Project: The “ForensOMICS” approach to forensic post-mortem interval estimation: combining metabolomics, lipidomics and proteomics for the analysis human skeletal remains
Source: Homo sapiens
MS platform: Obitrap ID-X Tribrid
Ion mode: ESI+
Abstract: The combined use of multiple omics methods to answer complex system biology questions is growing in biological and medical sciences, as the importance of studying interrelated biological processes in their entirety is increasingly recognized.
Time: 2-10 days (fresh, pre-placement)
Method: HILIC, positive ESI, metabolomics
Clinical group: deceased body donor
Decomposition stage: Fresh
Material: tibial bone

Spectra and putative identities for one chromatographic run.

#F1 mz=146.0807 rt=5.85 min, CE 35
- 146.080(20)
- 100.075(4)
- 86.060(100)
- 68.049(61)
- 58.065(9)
Likely formula C6H11NO3 ([M+H]+, ion C6H12NO3+).
Assigned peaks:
  146.080 precursor
  100.075 C5H10NO+
  86.060 C4H8NO+
  68.049 C4H6N+
  58.065 C3H8N+
Structure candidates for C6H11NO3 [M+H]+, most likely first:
  COC(=O)C1CC(O)CN1 (43%)
  none of these (57%)

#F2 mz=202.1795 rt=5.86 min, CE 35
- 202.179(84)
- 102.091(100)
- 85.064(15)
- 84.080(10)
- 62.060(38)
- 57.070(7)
C11H23NO2, seen as [M+H]+. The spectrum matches 4-Hydroxy-1-(2-hydroxyethyl)-2,2,6,6-tetramethylpiperidine, CC1(C)CC(O)CC(C)(C)N1CCO (MSI level 2).
Assigned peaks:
  202.179 precursor
  102.091 C5H12NO+
  85.064 C5H9O+
  84.080 C5H10N+ tetrahydropyridinium (piperidine type)
  62.060 C2H8NO+
  57.070 C4H9+

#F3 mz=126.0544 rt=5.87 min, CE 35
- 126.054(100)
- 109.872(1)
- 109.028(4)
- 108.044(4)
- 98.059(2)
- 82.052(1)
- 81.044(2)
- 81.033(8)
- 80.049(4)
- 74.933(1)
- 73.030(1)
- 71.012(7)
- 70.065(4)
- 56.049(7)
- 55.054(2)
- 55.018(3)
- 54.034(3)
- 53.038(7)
Ion formula C6H8NO2+; adduct and structure open. Possibly formed in the source.
Assigned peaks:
  126.054 precursor
  109.028 C6H5O2+
  108.044 C6H6NO+
  98.059 C5H8NO+
  81.033 C5H5O+
  80.049 C5H6N+
  71.012 C3H3O2+
  70.065 C4H8N+
  56.049 C3H6N+
  55.054 C4H7+
  55.018 C3H3O+
  54.034 C3H4N+
  53.038 C4H5+

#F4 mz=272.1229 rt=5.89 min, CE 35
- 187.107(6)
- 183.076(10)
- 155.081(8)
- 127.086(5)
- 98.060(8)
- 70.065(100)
Likely formula C11H17N3O5 ([M+H]+, ion C11H18N3O5+).
Assigned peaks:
  187.107 C8H15N2O3+
  183.076 C8H11N2O3+
  155.081 C7H11N2O2+
  127.086 C6H11N2O+
  98.060 C5H8NO+
  70.065 C4H8N+
Structure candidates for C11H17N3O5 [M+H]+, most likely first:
  CC(NC(=O)C1CCCN1C(=O)CNC=O)C(=O)O (in silico) (15%)
  CC(NC(=O)CNC(=O)C1CCCN1C=O)C(=O)O (in silico) (5%)
  none of these (80%)

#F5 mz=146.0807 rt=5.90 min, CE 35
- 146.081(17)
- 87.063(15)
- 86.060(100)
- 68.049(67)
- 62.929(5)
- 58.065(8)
Likely formula C6H11NO3 ([M+H]+, ion C6H12NO3+).
Assigned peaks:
  146.081 precursor
  86.060 C4H8NO+
  68.049 C4H6N+
  58.065 C3H8N+
Structure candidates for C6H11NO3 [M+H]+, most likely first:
  COC(=O)C1CC(O)CN1 (43%)
  none of these (57%)

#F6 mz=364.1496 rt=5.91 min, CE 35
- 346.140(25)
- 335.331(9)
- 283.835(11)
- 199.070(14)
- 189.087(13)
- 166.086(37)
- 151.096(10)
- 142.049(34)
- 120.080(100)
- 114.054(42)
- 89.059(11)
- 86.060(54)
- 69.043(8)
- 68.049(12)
Likely formula C17H21N3O6 ([M+H]+, ion C17H22N3O6+).
Assigned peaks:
  199.070 C8H11N2O4+
  189.087 C7H13N2O4+
  166.086 C9H12NO2+
  151.096 C6H15O4+
  142.049 C6H8NO3+
  120.080 C8H10N+
  114.054 C5H8NO2+
  89.059 C4H9O2+
  86.060 C4H8NO+
  69.043 C3H5N2+
  68.049 C4H6N+
Structure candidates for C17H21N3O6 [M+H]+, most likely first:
  O=CN1CC(O)CC1C(=O)NCC(=O)NC(Cc1ccccc1)C(=O)O (in silico) (19%)
  none of these (81%)

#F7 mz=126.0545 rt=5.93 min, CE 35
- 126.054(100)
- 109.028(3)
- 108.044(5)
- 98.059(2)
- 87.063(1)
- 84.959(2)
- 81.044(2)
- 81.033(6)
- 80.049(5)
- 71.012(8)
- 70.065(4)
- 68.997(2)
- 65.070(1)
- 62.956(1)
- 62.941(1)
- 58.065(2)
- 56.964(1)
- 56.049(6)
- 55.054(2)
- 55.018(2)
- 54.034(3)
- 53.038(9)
Ion formula C6H8NO2+; adduct and structure open. Possibly formed in the source.
Assigned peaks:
  126.054 precursor
  109.028 C6H5O2+
  108.044 C6H6NO+
  98.059 C5H8NO+
  81.033 C5H5O+
  80.049 C5H6N+
  71.012 C3H3O2+
  70.065 C4H8N+
  68.997 C3HO2+
  56.049 C3H6N+
  55.054 C4H7+
  55.018 C3H3O+
  54.034 C3H4N+
  53.038 C4H5+

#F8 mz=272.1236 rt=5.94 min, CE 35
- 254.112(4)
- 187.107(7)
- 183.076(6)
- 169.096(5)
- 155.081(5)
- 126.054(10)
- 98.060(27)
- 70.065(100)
Likely formula C11H17N3O5 ([M+H]+, ion C11H18N3O5+).
Assigned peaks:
  254.112 C11H16N3O4+
  187.107 C8H15N2O3+
  183.076 C8H11N2O3+
  169.096 C8H13N2O2+
  155.081 C7H11N2O2+
  126.054 C6H8NO2+
  98.060 C5H8NO+
  70.065 C4H8N+
Structure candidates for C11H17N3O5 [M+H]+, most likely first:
  CC(NC(=O)C1CCCN1C(=O)CNC=O)C(=O)O (in silico) (15%)
  CC(NC(=O)CNC(=O)C1CCCN1C=O)C(=O)O (in silico) (5%)
  none of these (80%)

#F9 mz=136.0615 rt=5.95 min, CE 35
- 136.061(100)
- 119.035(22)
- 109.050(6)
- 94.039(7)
Ion formula C5H6N5+; adduct and structure open.
Assigned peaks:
  136.061 precursor
  119.035 C5H3N4+
  109.050 C4H5N4+
  94.039 C4H4N3+

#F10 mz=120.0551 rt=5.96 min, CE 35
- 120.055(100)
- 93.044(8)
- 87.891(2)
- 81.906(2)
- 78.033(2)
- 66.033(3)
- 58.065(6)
Likely formula C6H5N3 ([M+H]+, ion C6H6N3+).
Assigned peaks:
  120.055 precursor
  93.044 C5H5N2+
  78.033 C5H4N+
  66.033 C4H4N+
Structure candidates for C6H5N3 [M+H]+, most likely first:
  1H-1,3-diazepine-7-carbonitrile, N#CC1=CC=CN=CN1 (12%)
  1H-imidazo[4,5-b]pyridine, c1cnc2nc[nH]c2c1 (6%)
  imidazo[1,2-a]pyrazine, c1cn2ccnc2cn1 (4%)
  3-aminopyridine-2-carbonitrile, N#Cc1ncccc1N (4%)
  none of these (74%)

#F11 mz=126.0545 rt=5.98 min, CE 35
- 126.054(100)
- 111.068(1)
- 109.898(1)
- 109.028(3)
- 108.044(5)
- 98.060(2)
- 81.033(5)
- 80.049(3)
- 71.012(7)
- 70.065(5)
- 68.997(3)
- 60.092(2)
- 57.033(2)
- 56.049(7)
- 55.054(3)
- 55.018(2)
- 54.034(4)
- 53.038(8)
Ion formula C6H8NO2+; adduct and structure open. Possibly formed in the source.
Assigned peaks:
  126.054 precursor
  109.028 C6H5O2+
  108.044 C6H6NO+
  98.060 C5H8NO+
  81.033 C5H5O+
  80.049 C5H6N+
  71.012 C3H3O2+
  70.065 C4H8N+
  68.997 C3HO2+
  57.033 C3H5O+
  56.049 C3H6N+
  55.054 C4H7+
  55.018 C3H3O+
  54.034 C3H4N+
  53.038 C4H5+

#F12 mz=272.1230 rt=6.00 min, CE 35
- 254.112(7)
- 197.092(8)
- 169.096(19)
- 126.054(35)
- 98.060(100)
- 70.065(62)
Likely formula C11H17N3O5 ([M+H]+, ion C11H18N3O5+).
Assigned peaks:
  254.112 C11H16N3O4+
  197.092 C9H13N2O3+
  169.096 C8H13N2O2+
  126.054 C6H8NO2+
  98.060 C5H8NO+
  70.065 C4H8N+
Structure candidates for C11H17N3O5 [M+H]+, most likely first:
  CC(NC(=O)C1CCCN1C=O)C(=O)NCC(=O)O (in silico) (21%)
  none of these (79%)

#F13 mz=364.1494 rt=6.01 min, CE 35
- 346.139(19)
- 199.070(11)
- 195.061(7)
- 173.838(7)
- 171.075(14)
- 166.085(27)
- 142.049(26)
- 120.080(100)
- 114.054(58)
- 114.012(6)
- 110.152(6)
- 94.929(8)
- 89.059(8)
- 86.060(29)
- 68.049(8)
Likely formula C17H21N3O6 ([M+H]+, ion C17H22N3O6+).
Assigned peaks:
  199.070 C8H11N2O4+
  171.075 C7H11N2O3+
  166.085 C9H12NO2+
  142.049 C6H8NO3+
  120.080 C8H10N+
  114.054 C5H8NO2+
  89.059 C4H9O2+
  86.060 C4H8NO+
  68.049 C4H6N+
Structure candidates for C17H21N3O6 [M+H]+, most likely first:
  O=CN1CC(O)CC1C(=O)NCC(=O)NC(Cc1ccccc1)C(=O)O (in silico) (19%)
  none of these (81%)

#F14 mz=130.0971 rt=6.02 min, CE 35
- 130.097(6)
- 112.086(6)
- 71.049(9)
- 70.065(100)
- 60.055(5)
Likely formula C5H11N3O ([M+H]+, ion C5H12N3O+).
Assigned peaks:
  130.097 precursor
  112.086 C5H10N3+
  71.049 C4H7O+
  70.065 C4H8N+
Structure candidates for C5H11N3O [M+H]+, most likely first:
  4-guanidinobutanal, N=C(N)NCCCC=O (30%)
  2-hydroxypyrrolidine-1-carboximidamide, N=C(N)N1CCCC1O (15%)
  none of these (55%)

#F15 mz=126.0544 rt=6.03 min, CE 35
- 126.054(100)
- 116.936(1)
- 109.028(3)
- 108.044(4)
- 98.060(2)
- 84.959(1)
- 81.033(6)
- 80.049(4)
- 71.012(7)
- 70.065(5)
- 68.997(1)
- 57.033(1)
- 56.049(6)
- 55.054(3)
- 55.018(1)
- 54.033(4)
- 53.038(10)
Ion formula C6H8NO2+; adduct and structure open.
Assigned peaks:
  126.054 precursor
  109.028 C6H5O2+
  108.044 C6H6NO+
  98.060 C5H8NO+
  81.033 C5H5O+
  80.049 C5H6N+
  71.012 C3H3O2+
  70.065 C4H8N+
  68.997 C3HO2+
  57.033 C3H5O+
  56.049 C3H6N+
  55.054 C4H7+
  55.018 C3H3O+
  54.033 C3H4N+
  53.038 C4H5+

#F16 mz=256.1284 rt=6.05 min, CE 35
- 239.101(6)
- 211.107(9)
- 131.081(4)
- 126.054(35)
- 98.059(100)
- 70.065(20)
Likely formula C11H17N3O4 ([M+H]+, ion C11H18N3O4+).
Assigned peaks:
  239.101 C11H15N2O4+
  211.107 C10H15N2O3+
  131.081 C5H11N2O2+
  126.054 C6H8NO2+
  98.059 C5H8NO+
  70.065 C4H8N+
Structure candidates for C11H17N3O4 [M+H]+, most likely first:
  NC(=O)C1COCCN1C(=O)CN1CCCC1=O (in silico) (5%)
  NC(=O)C1CC(O)CN1C(=O)C1CCCN1C=O (in silico) (5%)
  none of these (90%)

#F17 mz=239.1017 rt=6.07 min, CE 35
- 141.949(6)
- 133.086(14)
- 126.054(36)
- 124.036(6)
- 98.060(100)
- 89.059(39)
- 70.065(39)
Ion formula C11H15N2O4+; adduct and structure open. Likely class: Carboxylic acids and derivatives.
Assigned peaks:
  126.054 C6H8NO2+
  98.060 C5H8NO+
  89.059 C4H9O2+
  70.065 C4H8N+
Structure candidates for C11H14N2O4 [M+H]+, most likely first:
  2-[[2-(2-oxopyrrolidin-1-yl)acetyl]amino]pent-4-ynoic acid, C#CCC(NC(=O)CN1CCCC1=O)C(=O)O (37%)
  C#CCN(CC(=O)O)C(=O)CN1CCCC1=O (13%)
  Dietziamide C, CC1NC(=O)C(CC2=C(O)C(C)NC2=O)=C1O (3%)
  none of these (47%)

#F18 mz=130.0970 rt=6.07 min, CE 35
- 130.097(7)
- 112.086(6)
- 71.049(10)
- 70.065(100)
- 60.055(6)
Likely formula C5H11N3O ([M+H]+, ion C5H12N3O+).
Assigned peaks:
  130.097 precursor
  112.086 C5H10N3+
  71.049 C4H7O+
  70.065 C4H8N+
Structure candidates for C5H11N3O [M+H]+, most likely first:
  4-guanidinobutanal, N=C(N)NCCCC=O (30%)
  2-hydroxypyrrolidine-1-carboximidamide, N=C(N)N1CCCC1O (15%)
  none of these (55%)

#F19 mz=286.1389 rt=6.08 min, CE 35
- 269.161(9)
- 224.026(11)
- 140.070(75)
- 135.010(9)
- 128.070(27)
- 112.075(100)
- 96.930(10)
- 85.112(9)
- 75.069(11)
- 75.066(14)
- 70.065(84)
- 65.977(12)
Likely formula C12H19N3O5 ([M+H]+, ion C12H20N3O5+).
Assigned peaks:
  140.070 C7H10NO2+
  128.070 C6H10NO2+
  112.075 C6H10NO+
  70.065 C4H8N+
Structure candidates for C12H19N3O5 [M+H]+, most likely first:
  CC(=O)N1CCCC1C(=O)NC(CCC(N)=O)C(=O)O (in silico) (15%)
  none of these (85%)

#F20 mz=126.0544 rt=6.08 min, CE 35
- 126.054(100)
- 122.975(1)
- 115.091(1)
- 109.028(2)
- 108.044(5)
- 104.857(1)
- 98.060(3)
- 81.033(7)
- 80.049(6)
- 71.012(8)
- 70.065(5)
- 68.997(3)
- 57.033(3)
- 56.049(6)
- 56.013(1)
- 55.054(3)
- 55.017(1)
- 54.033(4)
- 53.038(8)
Ion formula C6H8NO2+; adduct and structure open.
Assigned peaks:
  126.054 precursor
  109.028 C6H5O2+
  108.044 C6H6NO+
  98.060 C5H8NO+
  81.033 C5H5O+
  80.049 C5H6N+
  71.012 C3H3O2+
  70.065 C4H8N+
  68.997 C3HO2+
  57.033 C3H5O+
  56.049 C3H6N+
  56.013 C2H2NO+
  55.054 C4H7+
  55.017 C3H3O+
  54.033 C3H4N+
  53.038 C4H5+
